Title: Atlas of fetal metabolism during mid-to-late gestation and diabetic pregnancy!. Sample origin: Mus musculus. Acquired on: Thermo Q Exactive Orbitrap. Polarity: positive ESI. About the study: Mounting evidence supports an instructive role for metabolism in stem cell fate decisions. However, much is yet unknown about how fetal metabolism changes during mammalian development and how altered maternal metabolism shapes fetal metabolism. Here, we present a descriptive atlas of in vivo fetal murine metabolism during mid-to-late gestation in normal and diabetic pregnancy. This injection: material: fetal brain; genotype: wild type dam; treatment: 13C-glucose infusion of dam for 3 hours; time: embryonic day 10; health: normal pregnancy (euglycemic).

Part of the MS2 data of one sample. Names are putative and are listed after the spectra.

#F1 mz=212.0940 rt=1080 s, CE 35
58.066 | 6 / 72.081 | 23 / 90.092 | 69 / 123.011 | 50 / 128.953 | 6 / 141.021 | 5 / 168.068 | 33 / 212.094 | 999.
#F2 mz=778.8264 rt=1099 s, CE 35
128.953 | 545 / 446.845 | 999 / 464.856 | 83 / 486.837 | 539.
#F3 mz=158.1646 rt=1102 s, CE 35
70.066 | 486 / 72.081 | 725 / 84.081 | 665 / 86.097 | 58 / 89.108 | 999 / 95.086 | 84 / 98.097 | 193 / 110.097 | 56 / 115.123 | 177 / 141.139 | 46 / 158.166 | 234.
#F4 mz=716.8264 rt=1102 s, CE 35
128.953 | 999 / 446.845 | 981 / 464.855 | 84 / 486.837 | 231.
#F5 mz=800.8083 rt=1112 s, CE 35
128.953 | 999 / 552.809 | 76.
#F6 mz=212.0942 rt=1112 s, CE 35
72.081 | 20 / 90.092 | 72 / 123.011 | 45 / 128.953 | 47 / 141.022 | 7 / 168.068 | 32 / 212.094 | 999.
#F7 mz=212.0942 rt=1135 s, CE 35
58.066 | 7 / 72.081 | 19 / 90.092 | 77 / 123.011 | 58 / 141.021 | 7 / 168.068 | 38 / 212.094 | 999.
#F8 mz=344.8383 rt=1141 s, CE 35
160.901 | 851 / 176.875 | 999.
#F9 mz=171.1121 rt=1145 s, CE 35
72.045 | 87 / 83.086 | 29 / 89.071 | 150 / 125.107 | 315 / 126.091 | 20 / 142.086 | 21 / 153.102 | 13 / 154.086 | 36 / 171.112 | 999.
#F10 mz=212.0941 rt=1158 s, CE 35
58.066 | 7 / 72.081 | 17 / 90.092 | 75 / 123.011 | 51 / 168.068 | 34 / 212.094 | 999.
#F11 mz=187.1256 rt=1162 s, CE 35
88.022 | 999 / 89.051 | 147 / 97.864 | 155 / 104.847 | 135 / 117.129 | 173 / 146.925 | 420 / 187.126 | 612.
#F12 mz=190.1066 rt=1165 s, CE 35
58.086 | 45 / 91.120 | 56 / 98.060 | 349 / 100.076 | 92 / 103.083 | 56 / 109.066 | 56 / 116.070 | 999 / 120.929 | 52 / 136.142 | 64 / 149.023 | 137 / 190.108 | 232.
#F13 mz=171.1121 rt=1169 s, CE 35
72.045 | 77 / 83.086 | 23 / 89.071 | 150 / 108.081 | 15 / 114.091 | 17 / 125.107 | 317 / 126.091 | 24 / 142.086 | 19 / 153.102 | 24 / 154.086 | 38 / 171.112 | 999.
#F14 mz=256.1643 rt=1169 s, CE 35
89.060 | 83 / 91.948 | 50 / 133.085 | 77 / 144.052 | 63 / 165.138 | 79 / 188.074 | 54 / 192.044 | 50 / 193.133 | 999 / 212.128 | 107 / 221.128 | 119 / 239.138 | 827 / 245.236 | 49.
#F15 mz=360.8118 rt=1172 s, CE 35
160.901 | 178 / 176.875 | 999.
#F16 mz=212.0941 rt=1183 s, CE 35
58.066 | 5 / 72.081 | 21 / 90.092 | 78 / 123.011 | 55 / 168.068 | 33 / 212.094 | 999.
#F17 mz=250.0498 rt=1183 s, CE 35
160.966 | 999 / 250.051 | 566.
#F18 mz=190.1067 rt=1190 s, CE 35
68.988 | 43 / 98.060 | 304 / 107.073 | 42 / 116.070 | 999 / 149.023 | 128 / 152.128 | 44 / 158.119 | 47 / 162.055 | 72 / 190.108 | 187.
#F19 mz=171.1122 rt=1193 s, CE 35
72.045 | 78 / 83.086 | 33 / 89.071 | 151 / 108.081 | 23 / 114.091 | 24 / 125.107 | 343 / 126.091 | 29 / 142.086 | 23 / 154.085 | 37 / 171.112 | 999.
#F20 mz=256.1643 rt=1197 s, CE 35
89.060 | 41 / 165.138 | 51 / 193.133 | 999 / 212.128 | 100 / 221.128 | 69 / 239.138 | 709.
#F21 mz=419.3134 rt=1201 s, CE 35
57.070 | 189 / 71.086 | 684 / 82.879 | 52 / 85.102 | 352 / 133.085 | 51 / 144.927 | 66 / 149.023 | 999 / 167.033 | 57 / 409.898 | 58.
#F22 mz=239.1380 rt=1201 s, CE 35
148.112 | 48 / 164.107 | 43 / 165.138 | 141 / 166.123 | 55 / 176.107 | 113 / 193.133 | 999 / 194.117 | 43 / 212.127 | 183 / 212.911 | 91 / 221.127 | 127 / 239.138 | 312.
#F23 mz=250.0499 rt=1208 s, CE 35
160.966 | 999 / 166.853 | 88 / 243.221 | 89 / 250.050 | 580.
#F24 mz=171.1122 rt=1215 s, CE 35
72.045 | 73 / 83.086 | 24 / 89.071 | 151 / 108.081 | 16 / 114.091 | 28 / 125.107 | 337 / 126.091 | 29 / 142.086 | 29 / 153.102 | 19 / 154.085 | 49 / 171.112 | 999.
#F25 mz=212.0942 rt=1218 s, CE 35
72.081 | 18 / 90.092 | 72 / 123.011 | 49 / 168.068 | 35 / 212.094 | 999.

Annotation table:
F1 (212.0940): The ion is C7H18NO4S+. Class: Organic sulfonic acids and derivatives. (p = 1.00).
Peak assignments: 58.066 = C3H8N+; 72.081 = C4H10N+; 90.092 = C4H12NO+; 123.011 = C3H7O3S+ (loss of C4H11NO); 141.021 = C3H9O4S+ (loss of C4H9N); 168.068 = C5H14NO3S+ (loss of C2H4O); 212.094 = C7H18NO4S+ precursor
F2 (778.8264): Unknown.
F3 (158.1646): Ion C8H20N3+, likely [M+H]+ of C8H19N3; structure open. (p = 0.96).
Ranked candidates for C8H19N3 [M+H]+: NCC=CCNCCCCN (in silico) 15%; CNCCCNCC=CCN (in silico) 3%; none of these 82%
Peak assignments: 70.066 = C4H8N+ (loss of C4H12N2); 72.081 = C4H10N+ (loss of C4H10N2); 84.081 = C5H10N+ (loss of C3H10N2); 86.097 = C5H12N+ (loss of C3H8N2); 89.108 = C4H13N2+ (loss of C4H7N); 98.097 = C6H12N+ (loss of C2H8N2); 115.123 = C6H15N2+ (loss of C2H5N); 141.139 = C8H17N2+ (loss of NH3); 158.166 = C8H20N3+ precursor
F4 (716.8264): Not annotated.
F5 (800.8083): Not annotated.
F6 (212.0942): The ion is C7H18NO4S+. Class: Organic sulfonic acids and derivatives. (p = 1.00).
Ranked candidates for C7H17NO4S [M+H]+: C[N+](C)(CCO)CCCS(=O)(=O)[O-] 30%; none of these 70%
Peak assignments: 72.081 = C4H10N+; 90.092 = C4H12NO+; 123.011 = C3H7O3S+ (loss of C4H11NO); 141.022 = C3H9O4S+ (loss of C4H9N); 168.068 = C5H14NO3S+ (loss of C2H4O); 212.094 = C7H18NO4S+ precursor
F7 (212.0942): The ion is C7H18NO4S+. Class: Organic sulfonic acids and derivatives. (p = 1.00).
Peak assignments: 58.066 = C3H8N+; 72.081 = C4H10N+; 90.092 = C4H12NO+; 123.011 = C3H7O3S+ (loss of C4H11NO); 141.021 = C3H9O4S+ (loss of C4H9N); 168.068 = C5H14NO3S+ (loss of C2H4O); 212.094 = C7H18NO4S+ precursor
F8 (344.8383): No confident match or formula.
F9 (171.1121): The ion is C8H15N2O2+. (p = 0.99).
Ranked candidates for C8H14N2O2 [M+H]+: 1,5-diazecane-2,6-dione, O=C1CCCCNC(=O)CCN1 10%; none of these 90%
Peak assignments: 72.045 = C3H6NO+ (loss of C5H9NO); 83.086 = C6H11+ (loss of C2H4N2O2); 89.071 = C3H9N2O+ (loss of C5H6O); 125.107 = C7H13N2+ (loss of CH2O2); 126.091 = C7H12NO+ (loss of CH3NO); 142.086 = C7H12NO2+ (loss of CH3N); 153.102 = C8H13N2O+ (loss of H2O); 154.086 = C8H12NO2+ (loss of NH3); 171.112 = C8H15N2O2+ precursor
F10 (212.0941): The ion is C7H18NO4S+.
Peak assignments: 58.066 = C3H8N+; 72.081 = C4H10N+; 90.092 = C4H12NO+; 123.011 = C3H7O3S+ (loss of C4H11NO); 168.068 = C5H14NO3S+ (loss of C2H4O); 212.094 = C7H18NO4S+ precursor
F11 (187.1256): Unassigned.
F12 (190.1066): The ion is C8H16NO4+.
Peak assignments: 98.060 = C5H8NO+ (loss of C3H8O3); 100.076 = C5H10NO+ (loss of C3H6O3); 116.070 = C5H10NO2+ (loss of C3H6O2); 190.108 = C8H16NO4+ precursor
F13 (171.1121): The ion is C8H15N2O2+. (p = 0.99).
Ranked candidates for C8H14N2O2 [M+H]+: 1,5-diazecane-2,6-dione, O=C1CCCCNC(=O)CCN1 10%; none of these 90%
Peak assignments: 72.045 = C3H6NO+ (loss of C5H9NO); 83.086 = C6H11+ (loss of C2H4N2O2); 89.071 = C3H9N2O+ (loss of C5H6O); 108.081 = C7H10N+ (loss of CH5NO2); 114.091 = C6H12NO+ (loss of C2H3NO); 125.107 = C7H13N2+ (loss of CH2O2); 126.091 = C7H12NO+ (loss of CH3NO); 142.086 = C7H12NO2+ (loss of CH3N); 153.102 = C8H13N2O+ (loss of H2O); 154.086 = C8H12NO2+ (loss of NH3); 171.112 = C8H15N2O2+ precursor
F14 (256.1643): Ion C12H22N3O3+, likely [M+NH4]+ of C12H18N2O3; structure open.
Peak assignments: 165.138 = C10H17N2+ (loss of C2H5NO3); 193.133 = C11H17N2O+ (loss of CH5NO2); 212.128 = C11H18NO3+ (loss of CH4N2); 221.128 = C12H17N2O2+ (loss of H2O + NH3); 239.138 = C12H19N2O3+ (loss of NH3)
F15 (360.8118): Unassigned.
F16 (212.0941): The ion is C7H18NO4S+. Class: Organic sulfonic acids and derivatives.
Peak assignments: 58.066 = C3H8N+; 72.081 = C4H10N+; 90.092 = C4H12NO+; 123.011 = C3H7O3S+ (loss of C4H11NO); 168.068 = C5H14NO3S+ (loss of C2H4O); 212.094 = C7H18NO4S+ precursor
F17 (250.0498): The ion is C7H17KNO4S+. This ion alone may not settle the call.
Peak assignments: 160.966 = C3H6KO3S+ (loss of C4H11NO); 250.051 = C7H17KNO4S+ precursor
F18 (190.1067): The ion is C8H16NO4+.
Peak assignments: 98.060 = C5H8NO+ (loss of C3H8O3); 116.070 = C5H10NO2+ (loss of C3H6O2); 190.108 = C8H16NO4+ precursor
F19 (171.1122): The ion is C8H15N2O2+.
Ranked candidates for C8H14N2O2 [M+H]+: 1,5-diazecane-2,6-dione, O=C1CCCCNC(=O)CCN1 10%; none of these 90%
Peak assignments: 72.045 = C3H6NO+ (loss of C5H9NO); 83.086 = C6H11+ (loss of C2H4N2O2); 89.071 = C3H9N2O+ (loss of C5H6O); 108.081 = C7H10N+ (loss of CH5NO2); 114.091 = C6H12NO+ (loss of C2H3NO); 125.107 = C7H13N2+ (loss of CH2O2); 126.091 = C7H12NO+ (loss of CH3NO); 142.086 = C7H12NO2+ (loss of CH3N); 154.085 = C8H12NO2+ (loss of NH3); 171.112 = C8H15N2O2+ precursor
F20 (256.1643): Ion C12H22N3O3+, likely [M+NH4]+ of C12H18N2O3; structure open.
Peak assignments: 165.138 = C10H17N2+ (loss of C2H5NO3); 193.133 = C11H17N2O+ (loss of CH5NO2); 212.128 = C11H18NO3+ (loss of CH4N2); 221.128 = C12H17N2O2+ (loss of H2O + NH3); 239.138 = C12H19N2O3+ (loss of NH3)
F21 (419.3134): The ion is best explained as C26H43O4+.
Peak assignments: 57.070 = C4H9+; 71.086 = C5H11+; 85.102 = C6H13+; 149.023 = C8H5O3+; 167.033 = C8H7O4+
F22 (239.1380): The ion is C12H19N2O3+.
Peak assignments: 148.112 = C10H14N+ (loss of C2H5NO3); 164.107 = C10H14NO+ (loss of C2H5NO2); 165.138 = C10H17N2+ (loss of C2H2O3); 166.123 = C10H16NO+ (loss of C2H3NO2); 176.107 = C11H14NO+ (loss of CH5NO2); 193.133 = C11H17N2O+ (loss of CH2O2); 194.117 = C11H16NO2+ (loss of CH3NO); 212.127 = C11H18NO3+ (loss of HCN); 221.127 = C12H17N2O2+ (loss of H2O); 239.138 = C12H19N2O3+ precursor
F23 (250.0499): The ion is C7H17KNO4S+. This ion alone may not settle the call. (p = 0.95).
Peak assignments: 160.966 = C3H6KO3S+ (loss of C4H11NO); 250.050 = C7H17KNO4S+ precursor
F24 (171.1122): The ion is C8H15N2O2+. (p = 0.99).
Ranked candidates for C8H14N2O2 [M+H]+: 1,5-diazecane-2,6-dione, O=C1CCCCNC(=O)CCN1 10%; none of these 90%
Peak assignments: 72.045 = C3H6NO+ (loss of C5H9NO); 83.086 = C6H11+ (loss of C2H4N2O2); 89.071 = C3H9N2O+ (loss of C5H6O); 108.081 = C7H10N+ (loss of CH5NO2); 114.091 = C6H12NO+ (loss of C2H3NO); 125.107 = C7H13N2+ (loss of CH2O2); 126.091 = C7H12NO+ (loss of CH3NO); 142.086 = C7H12NO2+ (loss of CH3N); 153.102 = C8H13N2O+ (loss of H2O); 154.085 = C8H12NO2+ (loss of NH3); 171.112 = C8H15N2O2+ precursor
F25 (212.0942): The ion is C7H18NO4S+. (p = 1.00).
Ranked candidates for C7H17NO4S [M+H]+: C[N+](C)(CCO)CCCS(=O)(=O)[O-] 30%; none of these 70%
Peak assignments: 72.081 = C4H10N+; 90.092 = C4H12NO+; 123.011 = C3H7O3S+ (loss of C4H11NO); 168.068 = C5H14NO3S+ (loss of C2H4O); 212.094 = C7H18NO4S+ precursor
